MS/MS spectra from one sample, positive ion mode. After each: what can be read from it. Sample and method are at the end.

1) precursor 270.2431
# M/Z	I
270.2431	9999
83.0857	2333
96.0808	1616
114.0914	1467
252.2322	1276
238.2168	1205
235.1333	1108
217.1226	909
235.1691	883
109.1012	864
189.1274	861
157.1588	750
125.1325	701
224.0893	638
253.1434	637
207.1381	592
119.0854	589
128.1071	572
The ion is C16H32NO2+. Elutes at 447 s.
Peak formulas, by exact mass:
- 270.2431 = precursor
- 252.2322 = C16H30NO+ (loss of H2O)
- 238.2168 = C15H28NO+ (loss of CH4O)
- 157.1588 = C10H21O+ (loss of C6H11NO)
- 128.1071 = C7H14NO+ (loss of C9H18O)
- 125.1325 = C9H17+ (loss of C7H15NO2)
- 119.0854 = C9H11+ (loss of C7H21NO2)
- 114.0914 = C6H12NO+ (loss of C10H20O)
- 109.1012 = C8H13+ (loss of C8H19NO2)
- 96.0808 = C6H10N+ (loss of C10H22O2)
- 83.0857 = C6H11+ (loss of C10H21NO2)

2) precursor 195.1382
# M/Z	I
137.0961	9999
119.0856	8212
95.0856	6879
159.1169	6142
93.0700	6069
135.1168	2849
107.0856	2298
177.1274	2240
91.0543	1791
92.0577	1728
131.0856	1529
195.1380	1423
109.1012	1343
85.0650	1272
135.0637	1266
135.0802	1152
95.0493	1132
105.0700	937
The ion is C12H19O2+. Elutes at 438 s.
Peak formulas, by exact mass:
- 195.1380 = precursor
- 177.1274 = C12H17O+ (loss of H2O)
- 159.1169 = C12H15+ (loss of 2 H2O)
- 137.0961 = C9H13O+ (loss of C3H6O)
- 135.1168 = C10H15+ (loss of C2H4O2)
- 135.0802 = C9H11O+ (loss of C3H8O)
- 131.0856 = C10H11+ (loss of C2H8O2)
- 119.0856 = C9H11+ (loss of C3H8O2)
- 109.1012 = C8H13+ (loss of C4H6O2)
- 107.0856 = C8H11+ (loss of C4H8O2)
- 105.0700 = C8H9+ (loss of C4H10O2)
- 95.0856 = C7H11+ (loss of C5H8O2)
- 95.0493 = C6H7O+ (loss of C6H12O)
- 93.0700 = C7H9+ (loss of C5H10O2)
- 91.0543 = C7H7+ (loss of C5H12O2)
- 85.0650 = C5H9O+ (loss of C7H10O)

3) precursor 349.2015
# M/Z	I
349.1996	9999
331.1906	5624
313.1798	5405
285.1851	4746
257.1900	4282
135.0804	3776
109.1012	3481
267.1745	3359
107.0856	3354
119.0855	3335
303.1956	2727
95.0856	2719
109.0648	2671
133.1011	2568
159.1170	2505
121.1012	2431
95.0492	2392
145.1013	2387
C20H29O5+; most likely C20H28O5 as [M+H]+. No structure assigned. Elutes at 441 s.
Peak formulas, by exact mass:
- 349.1996 = precursor
- 331.1906 = C20H27O4+ (loss of H2O)
- 313.1798 = C20H25O3+ (loss of 2 H2O)
- 303.1956 = C19H27O3+ (loss of CH2O2)
- 285.1851 = C19H25O2+ (loss of CH2O2 + H2O)
- 267.1745 = C19H23O+ (loss of CH6O4)
- 257.1900 = C18H25O+ (loss of C2H4O4)
- 159.1170 = C12H15+ (loss of C8H14O5)
- 145.1013 = C11H13+
- 135.0804 = C9H11O+
- 119.0855 = C9H11+
- 109.1012 = C8H13+
- 109.0648 = C7H9O+
- 107.0856 = C8H11+
- 95.0856 = C7H11+
- 95.0492 = C6H7O+

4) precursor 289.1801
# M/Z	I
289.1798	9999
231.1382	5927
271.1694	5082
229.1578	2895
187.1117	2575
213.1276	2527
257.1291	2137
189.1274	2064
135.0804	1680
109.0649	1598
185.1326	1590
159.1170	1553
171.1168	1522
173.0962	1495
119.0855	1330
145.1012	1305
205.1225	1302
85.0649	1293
The ion is C18H25O3+. Elutes at 436 s.
Peak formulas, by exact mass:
- 289.1798 = precursor
- 271.1694 = C18H23O2+ (loss of H2O)
- 231.1382 = C15H19O2+ (loss of C3H6O)
- 229.1578 = C16H21O+ (loss of C2H4O2)
- 213.1276 = C15H17O+ (loss of C3H8O2)
- 205.1225 = C13H17O2+ (loss of C5H8O)
- 189.1274 = C13H17O+ (loss of C5H8O2)
- 187.1117 = C13H15O+ (loss of C5H10O2)
- 185.1326 = C14H17+ (loss of C4H8O3)
- 173.0962 = C12H13O+ (loss of C6H12O2)
- 171.1168 = C13H15+ (loss of C5H10O3)
- 159.1170 = C12H15+ (loss of C6H10O3)
- 145.1012 = C11H13+ (loss of C7H12O3)
- 135.0804 = C9H11O+ (loss of C9H14O2)
- 119.0855 = C9H11+ (loss of C9H14O3)
- 109.0649 = C7H9O+ (loss of C11H16O2)
- 85.0649 = C5H9O+

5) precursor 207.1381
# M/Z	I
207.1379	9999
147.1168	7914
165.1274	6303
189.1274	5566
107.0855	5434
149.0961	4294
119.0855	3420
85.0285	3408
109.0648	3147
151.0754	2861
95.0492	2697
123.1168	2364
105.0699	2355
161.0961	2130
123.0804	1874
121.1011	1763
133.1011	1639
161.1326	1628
The ion is C13H19O2+. Elutes at 434 s.
Peak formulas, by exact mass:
- 207.1379 = precursor
- 189.1274 = C13H17O+ (loss of H2O)
- 165.1274 = C11H17O+ (loss of C2H2O)
- 161.1326 = C12H17+ (loss of CH2O2)
- 161.0961 = C11H13O+ (loss of C2H6O)
- 151.0754 = C9H11O2+ (loss of C4H8)
- 149.0961 = C10H13O+ (loss of C3H6O)
- 147.1168 = C11H15+ (loss of C2H4O2)
- 123.1168 = C9H15+ (loss of C4H4O2)
- 123.0804 = C8H11O+ (loss of C5H8O)
- 119.0855 = C9H11+ (loss of C4H8O2)
- 109.0648 = C7H9O+ (loss of C6H10O)
- 107.0855 = C8H11+ (loss of C5H8O2)
- 105.0699 = C8H9+ (loss of C5H10O2)
- 95.0492 = C6H7O+ (loss of C7H12O)
- 85.0285 = C4H5O2+ (loss of C9H14)

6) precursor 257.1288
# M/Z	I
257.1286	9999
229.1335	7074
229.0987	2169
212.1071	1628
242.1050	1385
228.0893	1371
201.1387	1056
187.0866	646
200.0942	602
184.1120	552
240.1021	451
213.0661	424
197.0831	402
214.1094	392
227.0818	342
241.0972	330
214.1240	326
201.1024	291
The ion is C15H17N2O2+. Elutes at 437 s.
Peak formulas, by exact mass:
- 257.1286 = precursor
- 242.1050 = C14H14N2O2+•
- 241.0972 = C14H13N2O2+ (loss of CH4)
- 240.1021 = C15H14NO2+ (loss of NH3)
- 229.1335 = C14H17N2O+ (loss of CO)
- 228.0893 = C13H12N2O2+•
- 227.0818 = C13H11N2O2+ (loss of C2H6)
- 213.0661 = C12H9N2O2+ (loss of C3H8)
- 212.1071 = C14H14NO+ (loss of CH3NO)
- 201.1387 = C13H17N2+ (loss of C2O2)
- 201.1024 = C12H13N2O+ (loss of C3H4O)
- 187.0866 = C11H11N2O+ (loss of C4H6O)
- 184.1120 = C13H14N+ (loss of C2H3NO2)

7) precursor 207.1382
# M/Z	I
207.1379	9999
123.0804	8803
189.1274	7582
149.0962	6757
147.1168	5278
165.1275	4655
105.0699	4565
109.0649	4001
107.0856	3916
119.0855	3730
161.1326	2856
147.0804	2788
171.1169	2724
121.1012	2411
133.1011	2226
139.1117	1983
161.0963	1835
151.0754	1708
The ion is C13H19O2+. Elutes at 440 s.
Peak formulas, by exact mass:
- 207.1379 = precursor
- 189.1274 = C13H17O+ (loss of H2O)
- 171.1169 = C13H15+ (loss of 2 H2O)
- 165.1275 = C11H17O+ (loss of C2H2O)
- 161.1326 = C12H17+ (loss of CH2O2)
- 161.0963 = C11H13O+ (loss of C2H6O)
- 151.0754 = C9H11O2+ (loss of C4H8)
- 149.0962 = C10H13O+ (loss of C3H6O)
- 147.1168 = C11H15+ (loss of C2H4O2)
- 147.0804 = C10H11O+ (loss of C3H8O)
- 139.1117 = C9H15O+ (loss of C4H4O)
- 123.0804 = C8H11O+ (loss of C5H8O)
- 119.0855 = C9H11+ (loss of C4H8O2)
- 109.0649 = C7H9O+ (loss of C6H10O)
- 107.0856 = C8H11+ (loss of C5H8O2)
- 105.0699 = C8H9+ (loss of C5H10O2)

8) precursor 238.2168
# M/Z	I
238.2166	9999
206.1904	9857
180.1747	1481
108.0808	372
The ion is C15H28NO+. Elutes at 444 s.
Peak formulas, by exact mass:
- 238.2166 = precursor
- 206.1904 = C14H24N+ (loss of CH4O)
- 180.1747 = C12H22N+ (loss of C3H6O)

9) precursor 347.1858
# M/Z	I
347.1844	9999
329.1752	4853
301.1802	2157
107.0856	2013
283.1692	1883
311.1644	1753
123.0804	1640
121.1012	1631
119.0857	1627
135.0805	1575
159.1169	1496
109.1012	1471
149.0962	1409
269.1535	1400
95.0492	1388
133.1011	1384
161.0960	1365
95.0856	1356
The ion is C20H27O5+. Elutes at 441 s.
Peak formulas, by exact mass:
- 347.1844 = precursor
- 329.1752 = C20H25O4+ (loss of H2O)
- 311.1644 = C20H23O3+ (loss of 2 H2O)
- 301.1802 = C19H25O3+ (loss of CH2O2)
- 283.1692 = C19H23O2+ (loss of CH2O2 + H2O)
- 269.1535 = C18H21O2+ (loss of C2H6O3)
- 161.0960 = C11H13O+ (loss of C9H14O4)
- 159.1169 = C12H15+ (loss of C8H12O5)
- 149.0962 = C10H13O+ (loss of C10H14O4)
- 135.0805 = C9H11O+
- 123.0804 = C8H11O+
- 119.0857 = C9H11+
- 109.1012 = C8H13+
- 107.0856 = C8H11+
- 95.0856 = C7H11+
- 95.0492 = C6H7O+

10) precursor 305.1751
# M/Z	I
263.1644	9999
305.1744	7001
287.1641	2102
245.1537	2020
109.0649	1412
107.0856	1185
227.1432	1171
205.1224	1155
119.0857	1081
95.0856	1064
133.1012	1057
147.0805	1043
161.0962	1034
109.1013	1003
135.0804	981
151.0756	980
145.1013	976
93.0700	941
The ion is C18H25O4+. Elutes at 440 s.
Peak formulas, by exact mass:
- 305.1744 = precursor
- 287.1641 = C18H23O3+ (loss of H2O)
- 263.1644 = C16H23O3+ (loss of C2H2O)
- 245.1537 = C16H21O2+ (loss of C2H4O2)
- 227.1432 = C16H19O+ (loss of C2H6O3)
- 205.1224 = C13H17O2+ (loss of C5H8O2)
- 161.0962 = C11H13O+ (loss of C7H12O3)
- 151.0756 = C9H11O2+ (loss of C9H14O2)
- 147.0805 = C10H11O+ (loss of C8H14O3)
- 145.1013 = C11H13+ (loss of C7H12O4)
- 135.0804 = C9H11O+ (loss of C9H14O3)
- 119.0857 = C9H11+ (loss of C9H14O4)
- 109.1013 = C8H13+ (loss of C10H12O4)
- 109.0649 = C7H9O+ (loss of C11H16O3)
- 107.0856 = C8H11+ (loss of C10H14O4)
- 95.0856 = C7H11+
- 93.0700 = C7H9+

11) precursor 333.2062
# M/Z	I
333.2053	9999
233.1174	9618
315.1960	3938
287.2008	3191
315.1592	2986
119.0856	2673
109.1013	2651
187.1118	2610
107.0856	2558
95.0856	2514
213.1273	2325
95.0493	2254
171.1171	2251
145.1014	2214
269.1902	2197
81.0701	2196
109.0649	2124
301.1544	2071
C20H29O4+; most likely C20H28O4 as [M+H]+. No structure assigned. Elutes at 436 s.
Peak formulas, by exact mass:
- 333.2053 = precursor
- 315.1960 = C20H27O3+ (loss of H2O)
- 287.2008 = C19H27O2+ (loss of CH2O2)
- 269.1902 = C19H25O+ (loss of CH2O2 + H2O)
- 233.1174 = C14H17O3+ (loss of C6H12O)
- 213.1273 = C15H17O+ (loss of C5H12O3)
- 187.1118 = C13H15O+ (loss of C7H14O3)
- 171.1171 = C13H15+ (loss of C7H14O4)
- 145.1014 = C11H13+ (loss of C9H16O4)
- 119.0856 = C9H11+
- 109.1013 = C8H13+
- 109.0649 = C7H9O+
- 107.0856 = C8H11+
- 95.0856 = C7H11+
- 95.0493 = C6H7O+
- 81.0701 = C6H9+
Possible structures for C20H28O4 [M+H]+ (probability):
- CC(C)(O)c1ccc2c(c1)C(O)CC1C(C)(C(=O)O)CCCC21C: 0.45
- Clavirolide A, CC1=CCC2(C)CCC3=C(C)C(=O)OC(CC(C)CC(=O)C1)C32O: 0.05
- something else: 0.50

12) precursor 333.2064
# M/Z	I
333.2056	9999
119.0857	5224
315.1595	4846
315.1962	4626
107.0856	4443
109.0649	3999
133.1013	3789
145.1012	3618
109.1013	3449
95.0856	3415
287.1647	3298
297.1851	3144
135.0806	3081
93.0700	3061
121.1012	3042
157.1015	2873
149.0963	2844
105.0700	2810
The ion is C20H29O4+. Elutes at 443 s.
Peak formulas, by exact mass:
- 333.2056 = precursor
- 315.1962 = C20H27O3+ (loss of H2O)
- 297.1851 = C20H25O2+ (loss of 2 H2O)
- 287.1647 = C18H23O3+ (loss of C2H6O)
- 157.1015 = C12H13+ (loss of C8H16O4)
- 149.0963 = C10H13O+ (loss of C10H16O3)
- 145.1012 = C11H13+ (loss of C9H16O4)
- 135.0806 = C9H11O+ (loss of C11H18O3)
- 119.0857 = C9H11+
- 109.1013 = C8H13+
- 109.0649 = C7H9O+
- 107.0856 = C8H11+
- 105.0700 = C8H9+
- 95.0856 = C7H11+
- 93.0700 = C7H9+

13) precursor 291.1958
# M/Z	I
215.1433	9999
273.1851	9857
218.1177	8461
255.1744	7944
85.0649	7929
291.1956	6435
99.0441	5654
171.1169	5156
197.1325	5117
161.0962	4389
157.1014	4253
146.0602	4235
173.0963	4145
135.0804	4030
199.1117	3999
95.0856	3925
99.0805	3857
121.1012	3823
The ion is C18H27O3+. Elutes at 443 s.
Peak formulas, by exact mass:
- 291.1956 = precursor
- 273.1851 = C18H25O2+ (loss of H2O)
- 255.1744 = C18H23O+ (loss of 2 H2O)
- 215.1433 = C15H19O+ (loss of C3H8O2)
- 197.1325 = C15H17+ (loss of C3H10O3)
- 173.0963 = C12H13O+ (loss of C6H14O2)
- 171.1169 = C13H15+ (loss of C5H12O3)
- 161.0962 = C11H13O+ (loss of C7H14O2)
- 157.1014 = C12H13+ (loss of C6H14O3)
- 135.0804 = C9H11O+ (loss of C9H16O2)
- 99.0805 = C6H11O+ (loss of C12H16O2)
- 99.0441 = C5H7O2+ (loss of C13H20O)
- 95.0856 = C7H11+ (loss of C11H16O3)
- 85.0649 = C5H9O+

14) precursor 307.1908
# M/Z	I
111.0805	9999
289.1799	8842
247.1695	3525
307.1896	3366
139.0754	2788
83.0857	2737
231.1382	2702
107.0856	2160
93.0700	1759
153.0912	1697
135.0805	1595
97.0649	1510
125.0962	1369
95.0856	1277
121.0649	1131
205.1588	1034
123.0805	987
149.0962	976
The ion is C18H27O4+. Elutes at 438 s.
Peak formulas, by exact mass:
- 307.1896 = precursor
- 289.1799 = C18H25O3+ (loss of H2O)
- 247.1695 = C16H23O2+ (loss of C2H4O2)
- 231.1382 = C15H19O2+ (loss of C3H8O2)
- 205.1588 = C14H21O+ (loss of C4H6O3)
- 153.0912 = C9H13O2+ (loss of C9H14O2)
- 149.0962 = C10H13O+ (loss of C8H14O3)
- 139.0754 = C8H11O2+ (loss of C10H16O2)
- 135.0805 = C9H11O+ (loss of C9H16O3)
- 125.0962 = C8H13O+ (loss of C10H14O3)
- 123.0805 = C8H11O+ (loss of C10H16O3)
- 121.0649 = C8H9O+ (loss of C10H18O3)
- 111.0805 = C7H11O+ (loss of C11H16O3)
- 107.0856 = C8H11+
- 97.0649 = C6H9O+
- 95.0856 = C7H11+
- 93.0700 = C7H9+
- 83.0857 = C6H11+

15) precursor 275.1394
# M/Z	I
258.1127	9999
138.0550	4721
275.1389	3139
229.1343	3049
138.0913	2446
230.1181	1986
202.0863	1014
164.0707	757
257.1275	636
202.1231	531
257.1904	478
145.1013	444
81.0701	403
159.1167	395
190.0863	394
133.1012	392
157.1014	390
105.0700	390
C15H19N2O3+; most likely C15H18N2O3 as [M+H]+. No structure assigned. Elutes at 438 s.
Peak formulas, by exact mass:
- 275.1389 = precursor
- 258.1127 = C15H16NO3+ (loss of NH3)
- 257.1275 = C15H17N2O2+ (loss of H2O)
- 230.1181 = C14H16NO2+ (loss of CH3NO)
- 229.1343 = C14H17N2O+ (loss of CH2O2)
- 202.1231 = C13H16NO+ (loss of C2H3NO2)
- 202.0863 = C12H12NO2+ (loss of C3H7NO)
- 164.0707 = C9H10NO2+ (loss of C6H9NO)
- 145.1013 = C11H13+ (loss of C4H6N2O3)
- 138.0913 = C8H12NO+ (loss of C7H7NO2)
- 138.0550 = C7H8NO2+ (loss of C8H11NO)
- 81.0701 = C6H9+ (loss of C9H10N2O3)

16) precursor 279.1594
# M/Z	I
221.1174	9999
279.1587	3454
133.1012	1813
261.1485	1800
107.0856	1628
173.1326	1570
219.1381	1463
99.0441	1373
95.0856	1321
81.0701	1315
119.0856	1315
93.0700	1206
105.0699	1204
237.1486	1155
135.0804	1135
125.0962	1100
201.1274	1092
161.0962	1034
C16H23O4+; most likely C16H22O4 as [M+H]+. No structure assigned. Elutes at 444 s.
Peak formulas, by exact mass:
- 279.1587 = precursor
- 261.1485 = C16H21O3+ (loss of H2O)
- 237.1486 = C14H21O3+ (loss of C2H2O)
- 221.1174 = C13H17O3+ (loss of C3H6O)
- 219.1381 = C14H19O2+ (loss of C2H4O2)
- 201.1274 = C14H17O+ (loss of C2H6O3)
- 173.1326 = C13H17+ (loss of C3H6O4)
- 161.0962 = C11H13O+ (loss of C5H10O3)
- 135.0804 = C9H11O+ (loss of C7H12O3)
- 125.0962 = C8H13O+ (loss of C8H10O3)
- 119.0856 = C9H11+ (loss of C7H12O4)
- 107.0856 = C8H11+ (loss of C8H12O4)
- 105.0699 = C8H9+ (loss of C8H14O4)
- 99.0441 = C5H7O2+ (loss of C11H16O2)
- 95.0856 = C7H11+ (loss of C9H12O4)
- 93.0700 = C7H9+ (loss of C9H14O4)
- 81.0701 = C6H9+ (loss of C10H14O4)

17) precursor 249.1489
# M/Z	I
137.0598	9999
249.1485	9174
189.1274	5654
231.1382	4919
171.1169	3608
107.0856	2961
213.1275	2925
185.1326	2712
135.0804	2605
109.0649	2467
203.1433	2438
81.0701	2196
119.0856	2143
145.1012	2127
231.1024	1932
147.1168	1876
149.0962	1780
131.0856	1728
The ion is C15H21O3+. Elutes at 446 s.
Peak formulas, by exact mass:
- 249.1485 = precursor
- 231.1382 = C15H19O2+ (loss of H2O)
- 213.1275 = C15H17O+ (loss of 2 H2O)
- 203.1433 = C14H19O+ (loss of CH2O2)
- 189.1274 = C13H17O+ (loss of C2H4O2)
- 185.1326 = C14H17+ (loss of CH2O2 + H2O)
- 171.1169 = C13H15+ (loss of C2H6O3)
- 149.0962 = C10H13O+ (loss of C5H8O2)
- 147.1168 = C11H15+ (loss of C4H6O3)
- 145.1012 = C11H13+ (loss of C4H8O3)
- 137.0598 = C8H9O2+ (loss of C7H12O)
- 135.0804 = C9H11O+ (loss of C6H10O2)
- 131.0856 = C10H11+ (loss of C5H10O3)
- 119.0856 = C9H11+ (loss of C6H10O3)
- 109.0649 = C7H9O+ (loss of C8H12O2)
- 107.0856 = C8H11+ (loss of C7H10O3)
- 81.0701 = C6H9+ (loss of C9H12O3)

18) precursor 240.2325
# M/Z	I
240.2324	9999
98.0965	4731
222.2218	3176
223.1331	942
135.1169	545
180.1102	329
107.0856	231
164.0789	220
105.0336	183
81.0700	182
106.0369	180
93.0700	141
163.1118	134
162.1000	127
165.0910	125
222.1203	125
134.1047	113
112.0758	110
C15H30NO+; most likely C15H29NO as [M+H]+. No structure assigned. Elutes at 440 s.
Peak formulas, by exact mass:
- 240.2324 = precursor
- 222.2218 = C15H28N+ (loss of H2O)
- 107.0856 = C8H11+ (loss of C7H19NO)
- 98.0965 = C6H12N+ (loss of C9H18O)

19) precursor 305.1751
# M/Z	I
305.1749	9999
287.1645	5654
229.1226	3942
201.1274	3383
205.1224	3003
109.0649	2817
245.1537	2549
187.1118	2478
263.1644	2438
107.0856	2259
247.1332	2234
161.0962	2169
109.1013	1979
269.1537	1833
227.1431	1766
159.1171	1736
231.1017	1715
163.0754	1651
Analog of parthenolide (C=C1C(=O)OC2C1CCC(C)=CCCC1(C)OC21); mass difference +56.0262, +C3H4O. (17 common, 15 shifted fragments) Likely C18H24O4, observed as [M+H]+. The scaffold is a hypothesis. Elutes at 446 s.
Peak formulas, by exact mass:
- 305.1749 = precursor
- 287.1645 = C18H23O3+ (loss of H2O)
- 269.1537 = C18H21O2+ (loss of 2 H2O)
- 247.1332 = C15H19O3+ (loss of C3H6O)
- 245.1537 = C16H21O2+ (loss of C2H4O2)
- 231.1017 = C14H15O3+ (loss of C4H10O)
- 229.1226 = C15H17O2+ (loss of C3H8O2)
- 227.1431 = C16H19O+ (loss of C2H6O3)
- 201.1274 = C14H17O+ (loss of C4H8O3)
- 187.1118 = C13H15O+ (loss of C5H10O3)
- 161.0962 = C11H13O+ (loss of C7H12O3)
- 159.1171 = C12H15+ (loss of C6H10O4)
- 109.1013 = C8H13+ (loss of C10H12O4)
- 109.0649 = C7H9O+ (loss of C11H16O3)
- 107.0856 = C8H11+ (loss of C10H14O4)

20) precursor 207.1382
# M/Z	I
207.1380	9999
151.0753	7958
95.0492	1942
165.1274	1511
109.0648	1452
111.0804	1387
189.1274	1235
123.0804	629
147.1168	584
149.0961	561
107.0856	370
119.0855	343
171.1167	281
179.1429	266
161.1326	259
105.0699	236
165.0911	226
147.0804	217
The ion is C13H19O2+. Elutes at 446 s.
Peak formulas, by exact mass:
- 207.1380 = precursor
- 189.1274 = C13H17O+ (loss of H2O)
- 165.1274 = C11H17O+ (loss of C2H2O)
- 151.0753 = C9H11O2+ (loss of C4H8)
- 149.0961 = C10H13O+ (loss of C3H6O)
- 147.1168 = C11H15+ (loss of C2H4O2)
- 123.0804 = C8H11O+ (loss of C5H8O)
- 119.0855 = C9H11+ (loss of C4H8O2)
- 111.0804 = C7H11O+ (loss of C6H8O)
- 109.0648 = C7H9O+ (loss of C6H10O)
- 107.0856 = C8H11+ (loss of C5H8O2)
- 95.0492 = C6H7O+ (loss of C7H12O)

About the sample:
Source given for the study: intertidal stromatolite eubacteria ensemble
Acquired on: Q Exactive
Run details: method: C18 reverse phase, positive ESI, Q Exactive; extract: methanol (100%); site: S10; setting: stromatolite barrage pool; material: pool water (dissolved organic matter)
Title: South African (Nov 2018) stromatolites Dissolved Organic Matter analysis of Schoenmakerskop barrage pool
